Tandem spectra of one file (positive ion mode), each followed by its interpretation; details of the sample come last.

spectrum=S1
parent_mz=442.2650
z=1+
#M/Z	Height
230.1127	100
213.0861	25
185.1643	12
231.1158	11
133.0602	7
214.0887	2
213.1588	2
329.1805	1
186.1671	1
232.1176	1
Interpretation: C20H36N5O6+; most likely C20H35N5O6 as [M+H]+. No structure assigned. Estimated probability 1.00. It comes off at 3.3 min.
Assigned peaks: 133.0602 C4H9N2O3+; 185.1643 C10H21N2O+; 213.0861 C9H13N2O4+; 230.1127 C9H16N3O4+
Possible structures for C20H35N5O6 [M+H]+ (probability): 10% CCC(C)C(N)C(=O)NC(C(=O)N1CCCC1C(=O)NC(CC(N)=O)C(=O)O)C(C)C (in silico); 7% CC(C)CC(N)C(=O)NC(C(=O)N1CCCC1C(=O)NC(CC(N)=O)C(=O)O)C(C)C (in silico); 83% none of these

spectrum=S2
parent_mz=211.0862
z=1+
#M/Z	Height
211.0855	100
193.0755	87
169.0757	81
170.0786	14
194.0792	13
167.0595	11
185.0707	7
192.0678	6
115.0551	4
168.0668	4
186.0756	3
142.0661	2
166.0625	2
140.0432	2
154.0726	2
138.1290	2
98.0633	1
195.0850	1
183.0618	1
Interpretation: Neutral formula C13H10N2O ([M+H]+); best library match 1-acetyl beta carboline, SMILES CC(=O)c1nccc2c1[nH]c1ccccc12. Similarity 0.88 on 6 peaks. It comes off at 7.3 min.
Assigned peaks: 167.0595 C11H7N2+ (loss of C2H4O); 169.0757 C11H9N2+ (loss of C2H2O); 185.0707 C11H9N2O+ (loss of C2H2); 193.0755 C13H9N2+ (loss of H2O); 211.0855 C13H11N2O+ precursor

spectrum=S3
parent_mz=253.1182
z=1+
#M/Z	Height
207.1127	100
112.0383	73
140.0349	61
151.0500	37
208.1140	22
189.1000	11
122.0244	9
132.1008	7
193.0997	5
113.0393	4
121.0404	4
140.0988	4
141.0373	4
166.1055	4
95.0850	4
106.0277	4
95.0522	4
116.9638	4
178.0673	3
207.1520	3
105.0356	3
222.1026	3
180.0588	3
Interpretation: C12H17N2O4+; most likely C12H16N2O4 as [M+H]+. No structure assigned. Class: Carboxylic acids and derivatives. Estimated probability 0.99. It comes off at 7.9 min.
Assigned peaks: 112.0383 C5H6NO2+; 122.0244 C6H4NO2+; 132.1008 C6H14NO2+; 140.0349 C6H6NO3+; 151.0500 C7H7N2O2+; 207.1127 C11H15N2O2+ (loss of CH2O2)
Possible structures for C12H16N2O4 [M+H]+ (probability): 7% CC(C)CC(NC(=O)c1cccc(=O)[nH]1)C(=O)O; 5% CC(C)CC(NC(=O)c1ncccc1O)C(=O)O (in silico); 3% CCC(C)C(NC(=O)c1ncccc1O)C(=O)O; 85% none of these

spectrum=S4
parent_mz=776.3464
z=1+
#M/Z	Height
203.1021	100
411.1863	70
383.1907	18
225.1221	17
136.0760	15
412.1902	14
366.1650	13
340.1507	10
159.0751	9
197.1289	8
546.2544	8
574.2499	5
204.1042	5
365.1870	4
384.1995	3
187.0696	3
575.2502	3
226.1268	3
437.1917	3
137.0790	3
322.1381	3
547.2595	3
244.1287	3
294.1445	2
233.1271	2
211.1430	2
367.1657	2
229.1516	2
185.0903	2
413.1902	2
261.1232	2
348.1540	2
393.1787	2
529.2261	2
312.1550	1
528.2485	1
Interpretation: C35H50N7O13+; most likely C35H49N7O13 as [M+H]+. No structure assigned. Estimated probability 0.95. It comes off at 7.6 min.
Assigned peaks: 136.0760 C8H10NO+; 197.1289 C10H17N2O2+; 203.1021 C8H15N2O4+; 225.1221 C11H17N2O3+
Possible structures for C35H49N7O13 [M+H]+ (probability): 10% CC(C)CC(NC(=O)C1CCC(=O)N1)C(=O)NC(CC(=O)O)C(=O)NC(C)C(=O)NC(Cc1ccc(O)cc1)C(=O)N1CCCC1C(=O)NC(CO)C(=O)O (in silico); 90% none of these

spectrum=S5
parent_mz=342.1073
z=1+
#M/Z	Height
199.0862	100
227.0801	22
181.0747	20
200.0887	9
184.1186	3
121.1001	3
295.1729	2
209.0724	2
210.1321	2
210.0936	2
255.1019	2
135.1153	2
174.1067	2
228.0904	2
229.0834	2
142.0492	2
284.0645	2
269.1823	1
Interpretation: C17H16N3O5+; most likely C17H15N3O5 as [M+H]+. No structure assigned. Estimated probability 0.96. It comes off at 8.3 min.
Assigned peaks: 181.0747 C12H9N2+; 199.0862 C12H11N2O+; 227.0801 C13H11N2O2+
Possible structures for C17H15N3O5 [M+H]+ (probability): 22% Cc1nc(C(=O)NC(CC(=O)O)C(=O)O)cc2c1[nH]c1ccccc12 (in silico); 78% none of these

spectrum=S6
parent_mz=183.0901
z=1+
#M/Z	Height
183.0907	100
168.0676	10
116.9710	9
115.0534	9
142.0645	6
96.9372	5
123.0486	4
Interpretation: Ion formula C12H11N2+; adduct and structure open. Estimated probability 0.92. It comes off at 11.5 min.
Assigned peaks: 115.0534 C9H7+ (loss of C3H4N2); 142.0645 C10H8N+ (loss of C2H3N); 168.0676 C11H8N2+•; 183.0907 C12H11N2+ precursor

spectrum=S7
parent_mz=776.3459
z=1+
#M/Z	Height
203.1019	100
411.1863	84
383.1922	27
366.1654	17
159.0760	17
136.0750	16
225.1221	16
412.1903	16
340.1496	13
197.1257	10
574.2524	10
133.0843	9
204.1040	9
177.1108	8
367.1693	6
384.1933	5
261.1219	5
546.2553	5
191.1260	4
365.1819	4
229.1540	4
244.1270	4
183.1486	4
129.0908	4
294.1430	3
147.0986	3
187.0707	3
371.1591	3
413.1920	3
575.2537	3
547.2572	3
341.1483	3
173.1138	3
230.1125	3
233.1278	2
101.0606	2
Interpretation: C35H50N7O13+; most likely C35H49N7O13 as [M+H]+. No structure assigned. Class: Polypeptides. Estimated probability 0.93. It comes off at 6.9 min.
Assigned peaks: 136.0750 C8H10NO+; 159.0760 C6H11N2O3+; 203.1019 C8H15N2O4+; 225.1221 C11H17N2O3+; 261.1219 C14H17N2O3+
Possible structures for C35H49N7O13 [M+H]+ (probability): 10% CC(C)CC(NC(=O)C1CCC(=O)N1)C(=O)NC(CC(=O)O)C(=O)NC(C)C(=O)NC(Cc1ccc(O)cc1)C(=O)N1CCCC1C(=O)NC(CO)C(=O)O (in silico); 90% none of these

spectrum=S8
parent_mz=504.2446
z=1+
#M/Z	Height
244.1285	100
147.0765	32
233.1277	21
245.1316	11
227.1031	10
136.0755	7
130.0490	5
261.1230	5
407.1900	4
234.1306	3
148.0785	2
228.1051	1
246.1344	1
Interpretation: C24H34N5O7+; most likely C24H33N5O7 as [M+H]+. No structure assigned. Estimated probability 0.99. It comes off at 3.3 min.
Assigned peaks: 130.0490 C5H8NO3+; 136.0755 C8H10NO+; 147.0765 C5H11N2O3+; 227.1031 C10H15N2O4+; 233.1277 C13H17N2O2+; 244.1285 C10H18N3O4+; 261.1230 C14H17N2O3+
Possible structures for C24H33N5O7 [M+H]+ (probability): 23% NC(=O)CCC(NC(=O)C1CCCN1C(=O)C(Cc1ccc(O)cc1)NC(=O)C1CCCN1)C(=O)O (in silico); 77% none of these

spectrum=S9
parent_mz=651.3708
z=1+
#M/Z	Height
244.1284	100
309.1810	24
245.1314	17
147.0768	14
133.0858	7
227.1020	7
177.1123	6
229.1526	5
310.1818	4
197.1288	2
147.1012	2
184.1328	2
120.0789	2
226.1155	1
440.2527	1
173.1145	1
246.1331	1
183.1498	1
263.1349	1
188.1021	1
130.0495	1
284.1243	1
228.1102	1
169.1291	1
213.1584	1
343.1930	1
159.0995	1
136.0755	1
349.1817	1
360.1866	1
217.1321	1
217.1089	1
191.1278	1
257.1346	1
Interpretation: Ion formula C31H51N6O9+; adduct and structure open. Estimated probability 0.95. It comes off at 6.8 min.
Assigned peaks: 147.0768 C5H11N2O3+; 227.1020 C10H15N2O4+; 244.1284 C10H18N3O4+

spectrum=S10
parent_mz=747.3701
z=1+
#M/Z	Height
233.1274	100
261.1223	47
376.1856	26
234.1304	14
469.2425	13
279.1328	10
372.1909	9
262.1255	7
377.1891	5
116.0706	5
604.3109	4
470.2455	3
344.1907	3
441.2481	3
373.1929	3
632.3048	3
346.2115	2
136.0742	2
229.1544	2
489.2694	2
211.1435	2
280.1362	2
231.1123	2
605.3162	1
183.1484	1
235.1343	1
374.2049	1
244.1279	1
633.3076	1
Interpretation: C39H51N6O9+; most likely C39H50N6O9 as [M+H]+. No structure assigned. Class: Polypeptides. Estimated probability 0.96. It comes off at 5.9 min.
Assigned peaks: 116.0706 C5H10NO2+; 233.1274 C13H17N2O2+; 261.1223 C14H17N2O3+; 279.1328 C14H19N2O4+; 372.1909 C20H26N3O4+; 376.1856 C19H26N3O5+

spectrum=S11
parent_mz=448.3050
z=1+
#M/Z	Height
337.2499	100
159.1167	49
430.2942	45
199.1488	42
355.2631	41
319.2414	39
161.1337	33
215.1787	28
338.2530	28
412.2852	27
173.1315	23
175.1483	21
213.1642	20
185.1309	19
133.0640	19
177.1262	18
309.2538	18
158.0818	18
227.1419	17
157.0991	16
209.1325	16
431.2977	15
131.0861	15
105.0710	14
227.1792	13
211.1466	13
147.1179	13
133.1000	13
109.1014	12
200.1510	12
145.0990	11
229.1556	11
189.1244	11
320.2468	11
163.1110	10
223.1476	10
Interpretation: C26H42NO5+; most likely C26H41NO5 as [M+H]+. No structure assigned. Estimated probability 0.83. It comes off at 7.5 min.
Assigned peaks: 109.1014 C8H13+; 131.0861 C10H11+; 133.0640 C9H9O+; 133.1000 C10H13+; 158.0818 C7H12NO3+; 159.1167 C12H15+; 163.1110 C11H15O+; 173.1315 C13H17+; 175.1483 C13H19+; 177.1262 C12H17O+; 185.1309 C14H17+; 199.1488 C15H19+; 209.1325 C16H17+; 211.1466 C16H19+; 213.1642 C16H21+; 215.1787 C16H23+; 223.1476 C17H19+; 227.1419 C16H19O+; 227.1792 C17H23+; 319.2414 C24H31+; 337.2499 C24H33O+; 355.2631 C24H35O2+ (loss of C2H7NO3); 412.2852 C26H38NO3+ (loss of 2 H2O); 430.2942 C26H40NO4+ (loss of H2O)

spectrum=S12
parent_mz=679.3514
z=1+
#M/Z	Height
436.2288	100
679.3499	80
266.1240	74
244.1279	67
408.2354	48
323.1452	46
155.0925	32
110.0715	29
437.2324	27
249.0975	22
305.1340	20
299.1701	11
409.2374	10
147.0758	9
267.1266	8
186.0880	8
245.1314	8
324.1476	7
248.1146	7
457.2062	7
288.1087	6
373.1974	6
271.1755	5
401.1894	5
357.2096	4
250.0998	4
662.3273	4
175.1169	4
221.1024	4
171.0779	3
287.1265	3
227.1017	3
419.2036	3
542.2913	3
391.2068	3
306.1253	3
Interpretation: C29H47N10O9+; most likely C29H46N10O9 as [M+H]+. No structure assigned. Estimated probability 0.99. It comes off at 3.4 min.
Assigned peaks: 110.0715 C5H8N3+; 147.0758 C5H11N2O3+; 155.0925 C6H11N4O+; 244.1279 C10H18N3O4+; 248.1146 C11H14N5O2+; 271.1755 C12H23N4O3+; 679.3499 C29H47N10O9+ precursor
Possible structures for C29H46N10O9 [M+H]+ (probability): 46% CC(C)CC(NC(=O)CNC(=O)C(CCC(N)=O)NC(=O)C(N)Cc1cnc[nH]1)C(=O)N1CCCC1C(=O)NC(CCC(N)=O)C(=O)O; 5% CCC(C)C(NC(=O)CNC(=O)C(CCC(N)=O)NC(=O)C(N)Cc1cnc[nH]1)C(=O)N1CCCC1C(=O)NC(CCC(N)=O)C(=O)O (in silico); 49% none of these

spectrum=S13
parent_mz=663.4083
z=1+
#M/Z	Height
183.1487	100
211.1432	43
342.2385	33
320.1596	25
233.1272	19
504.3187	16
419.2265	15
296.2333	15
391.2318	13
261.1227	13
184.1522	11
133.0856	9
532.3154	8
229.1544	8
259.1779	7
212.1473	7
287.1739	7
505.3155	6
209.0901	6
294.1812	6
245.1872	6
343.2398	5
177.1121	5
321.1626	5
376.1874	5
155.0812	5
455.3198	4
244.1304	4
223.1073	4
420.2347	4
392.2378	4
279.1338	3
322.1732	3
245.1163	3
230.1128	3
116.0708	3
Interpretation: C33H55N6O8+; most likely C33H54N6O8 as [M+H]+. No structure assigned. Class: Polypeptides. Estimated probability 0.97. It comes off at 6.1 min.
Assigned peaks: 155.0812 C7H11N2O2+; 183.1487 C10H19N2O+; 211.1432 C11H19N2O2+; 229.1544 C11H21N2O3+; 233.1272 C13H17N2O2+; 261.1227 C14H17N2O3+; 287.1739 C17H23N2O2+; 294.1812 C15H24N3O3+; 296.2333 C16H30N3O2+; 320.1596 C16H22N3O4+; 342.2385 C17H32N3O4+; 532.3154 C32H42N3O4+

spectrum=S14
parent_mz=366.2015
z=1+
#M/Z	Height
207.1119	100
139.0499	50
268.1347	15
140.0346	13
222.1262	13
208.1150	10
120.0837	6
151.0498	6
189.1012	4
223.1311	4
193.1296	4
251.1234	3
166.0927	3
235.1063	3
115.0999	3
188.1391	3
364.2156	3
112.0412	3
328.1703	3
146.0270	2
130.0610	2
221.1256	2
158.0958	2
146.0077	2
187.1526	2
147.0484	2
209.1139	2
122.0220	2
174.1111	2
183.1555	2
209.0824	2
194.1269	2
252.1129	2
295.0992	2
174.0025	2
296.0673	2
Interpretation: C18H28N3O5+; most likely C18H27N3O5 as [M+H]+. No structure assigned. Class: Carboxylic acids and derivatives. Estimated probability 0.93. It comes off at 7.7 min.
Assigned peaks: 139.0499 C6H7N2O2+; 140.0346 C6H6NO3+; 151.0498 C7H7N2O2+; 207.1119 C11H15N2O2+; 222.1262 C16H16N+

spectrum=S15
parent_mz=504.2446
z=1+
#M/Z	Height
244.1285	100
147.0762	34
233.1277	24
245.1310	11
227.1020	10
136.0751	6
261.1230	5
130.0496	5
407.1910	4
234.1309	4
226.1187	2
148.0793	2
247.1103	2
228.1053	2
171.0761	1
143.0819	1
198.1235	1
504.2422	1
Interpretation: C24H34N5O7+; most likely C24H33N5O7 as [M+H]+. No structure assigned. Estimated probability 0.99. It comes off at 3.3 min.
Assigned peaks: 130.0496 C5H8NO3+; 136.0751 C8H10NO+; 147.0762 C5H11N2O3+; 227.1020 C10H15N2O4+; 233.1277 C13H17N2O2+; 244.1285 C10H18N3O4+; 261.1230 C14H17N2O3+; 504.2422 C24H34N5O7+ precursor
Possible structures for C24H33N5O7 [M+H]+ (probability): 23% NC(=O)CCC(NC(=O)C1CCCN1C(=O)C(Cc1ccc(O)cc1)NC(=O)C1CCCN1)C(=O)O (in silico); 77% none of these

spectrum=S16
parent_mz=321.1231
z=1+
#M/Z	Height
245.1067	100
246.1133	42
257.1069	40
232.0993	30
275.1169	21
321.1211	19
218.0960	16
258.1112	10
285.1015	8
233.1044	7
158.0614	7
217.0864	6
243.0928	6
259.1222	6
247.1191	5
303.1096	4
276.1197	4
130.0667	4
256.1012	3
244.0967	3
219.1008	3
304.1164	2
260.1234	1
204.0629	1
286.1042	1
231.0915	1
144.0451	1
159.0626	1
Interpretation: C19H17N2O3+; most likely C19H16N2O3 as [M+H]+. No structure assigned. Estimated probability 1.00. It comes off at 7.4 min.
Assigned peaks: 217.0864 C13H13O3+; 218.0960 C16H12N+; 232.0993 C16H12N2+•; 245.1067 C17H13N2+ (loss of C2H4O3); 257.1069 C18H13N2+ (loss of CH2O2 + H2O); 259.1222 C18H15N2+ (loss of CH2O3); 275.1169 C18H15N2O+ (loss of CH2O2); 285.1015 C19H13N2O+ (loss of 2 H2O); 321.1211 C19H17N2O3+ precursor
Possible structures for C19H16N2O3 [M+H]+ (probability): 15% O=C(O)C(O)Cc1c(-c2c[nH]c3ccccc23)[nH]c2ccccc12 (in silico); 5% O=C(O)C(O)C(c1c[nH]c2ccccc12)c1c[nH]c2ccccc12 (in silico); 80% none of these

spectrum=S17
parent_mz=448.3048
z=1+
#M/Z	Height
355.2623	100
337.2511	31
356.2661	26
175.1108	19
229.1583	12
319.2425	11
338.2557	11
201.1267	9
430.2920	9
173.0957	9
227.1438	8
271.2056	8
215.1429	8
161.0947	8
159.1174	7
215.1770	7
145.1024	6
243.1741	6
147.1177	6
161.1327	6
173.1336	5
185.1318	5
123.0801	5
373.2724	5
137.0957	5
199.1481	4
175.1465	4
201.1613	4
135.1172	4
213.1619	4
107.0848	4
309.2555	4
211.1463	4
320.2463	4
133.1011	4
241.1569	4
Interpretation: Ion formula C26H42NO5+; adduct and structure open. Estimated probability 1.00. It comes off at 7.7 min.
Assigned peaks: 123.0801 C8H11O+; 135.1172 C10H15+; 137.0957 C9H13O+; 159.1174 C12H15+; 161.0947 C11H13O+; 161.1327 C12H17+; 173.0957 C12H13O+; 175.1108 C12H15O+; 185.1318 C14H17+; 199.1481 C15H19+; 201.1267 C14H17O+; 215.1429 C15H19O+; 227.1438 C16H19O+; 229.1583 C16H21O+; 243.1741 C17H23O+; 271.2056 C19H27O+; 319.2425 C24H31+; 337.2511 C24H33O+; 355.2623 C24H35O2+ (loss of C2H7NO3); 373.2724 C24H37O3+ (loss of C2H5NO2); 430.2920 C26H40NO4+ (loss of H2O)

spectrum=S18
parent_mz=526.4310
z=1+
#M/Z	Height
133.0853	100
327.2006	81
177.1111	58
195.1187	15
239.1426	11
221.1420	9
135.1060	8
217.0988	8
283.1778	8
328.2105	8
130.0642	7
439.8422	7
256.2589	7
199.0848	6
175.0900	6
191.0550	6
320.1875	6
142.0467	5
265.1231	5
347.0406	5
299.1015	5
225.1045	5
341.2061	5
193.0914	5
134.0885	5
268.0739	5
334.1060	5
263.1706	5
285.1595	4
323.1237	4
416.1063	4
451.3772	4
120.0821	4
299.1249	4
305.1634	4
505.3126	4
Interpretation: C27H60NO8+; most likely C27H56O8 as [M+NH4]+. No structure assigned. Estimated probability 0.93. It comes off at 9.5 min.
Assigned peaks: 191.0550 C7H11O6+; 327.2006 C14H31O8+
Possible structures for C27H56O8 [M+NH4]+ (probability): 17% CCCCCCCCCCCCCOCCOCCOCCOCCOCCOCCOCCO; 9% CCCCCCCCCCCC(C)OCCOCCOCCOCCOCCOCCOCCO (in silico); 74% none of these

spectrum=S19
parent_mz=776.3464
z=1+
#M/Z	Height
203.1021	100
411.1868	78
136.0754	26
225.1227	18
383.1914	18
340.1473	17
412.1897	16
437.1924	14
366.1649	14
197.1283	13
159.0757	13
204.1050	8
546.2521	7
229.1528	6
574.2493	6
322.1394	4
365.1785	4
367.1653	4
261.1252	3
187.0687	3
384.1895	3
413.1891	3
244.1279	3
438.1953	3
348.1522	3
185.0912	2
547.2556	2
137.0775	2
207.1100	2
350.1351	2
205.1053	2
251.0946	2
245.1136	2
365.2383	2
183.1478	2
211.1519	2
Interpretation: C35H50N7O13+; most likely C35H49N7O13 as [M+H]+. No structure assigned. Estimated probability 0.94. It comes off at 7.6 min.
Assigned peaks: 136.0754 C8H10NO+; 159.0757 C6H11N2O3+; 197.1283 C10H17N2O2+; 203.1021 C8H15N2O4+; 225.1227 C11H17N2O3+
Possible structures for C35H49N7O13 [M+H]+ (probability): 10% CC(C)CC(NC(=O)C1CCC(=O)N1)C(=O)NC(CC(=O)O)C(=O)NC(C)C(=O)NC(Cc1ccc(O)cc1)C(=O)N1CCCC1C(=O)NC(CO)C(=O)O (in silico); 90% none of these

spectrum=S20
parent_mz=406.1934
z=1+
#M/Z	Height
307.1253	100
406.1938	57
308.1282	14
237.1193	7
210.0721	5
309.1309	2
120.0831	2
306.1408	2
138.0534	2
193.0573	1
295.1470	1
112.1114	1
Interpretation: C18H29N3NaO6+; most likely C18H29N3O6 as [M+Na]+. No structure assigned. Estimated probability 0.99. It comes off at 6.4 min.
Assigned peaks: 237.1193 C10H18N2NaO3+; 307.1253 C13H20N2NaO5+ (loss of C5H9NO); 406.1938 C18H29N3NaO6+ precursor

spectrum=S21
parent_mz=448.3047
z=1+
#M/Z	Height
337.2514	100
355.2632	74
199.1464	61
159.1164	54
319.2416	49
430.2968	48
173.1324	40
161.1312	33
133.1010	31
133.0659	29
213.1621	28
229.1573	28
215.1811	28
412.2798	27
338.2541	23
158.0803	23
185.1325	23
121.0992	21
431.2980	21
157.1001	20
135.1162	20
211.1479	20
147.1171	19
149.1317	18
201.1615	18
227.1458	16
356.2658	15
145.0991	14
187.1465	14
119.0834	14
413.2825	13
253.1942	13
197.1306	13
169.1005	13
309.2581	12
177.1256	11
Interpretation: Ion formula C26H42NO5+; adduct and structure open. Estimated probability 1.00. It comes off at 7.5 min.
Assigned peaks: 133.1010 C10H13+; 135.1162 C10H15+; 147.1171 C11H15+; 149.1317 C11H17+; 157.1001 C12H13+; 158.0803 C7H12NO3+; 159.1164 C12H15+; 161.1312 C12H17+; 169.1005 C13H13+; 173.1324 C13H17+; 185.1325 C14H17+; 199.1464 C15H19+; 211.1479 C16H19+; 213.1621 C16H21+; 229.1573 C16H21O+; 253.1942 C19H25+; 309.2581 C23H33+; 319.2416 C24H31+; 337.2514 C24H33O+; 355.2632 C24H35O2+ (loss of C2H7NO3); 430.2968 C26H40NO4+ (loss of H2O)

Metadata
Organism: Cutibacterium acnes
MS platform: maXis
Study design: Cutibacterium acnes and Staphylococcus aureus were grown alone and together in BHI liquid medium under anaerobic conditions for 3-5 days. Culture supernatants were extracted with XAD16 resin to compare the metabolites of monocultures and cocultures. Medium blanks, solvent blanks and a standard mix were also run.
Setting: anaerobic culture
Material: culture supernatant XAD16 extract
Strain: KPA171202
Medium: BHI liquid medium
Method: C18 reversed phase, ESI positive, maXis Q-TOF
Treatment: monoculture
Title: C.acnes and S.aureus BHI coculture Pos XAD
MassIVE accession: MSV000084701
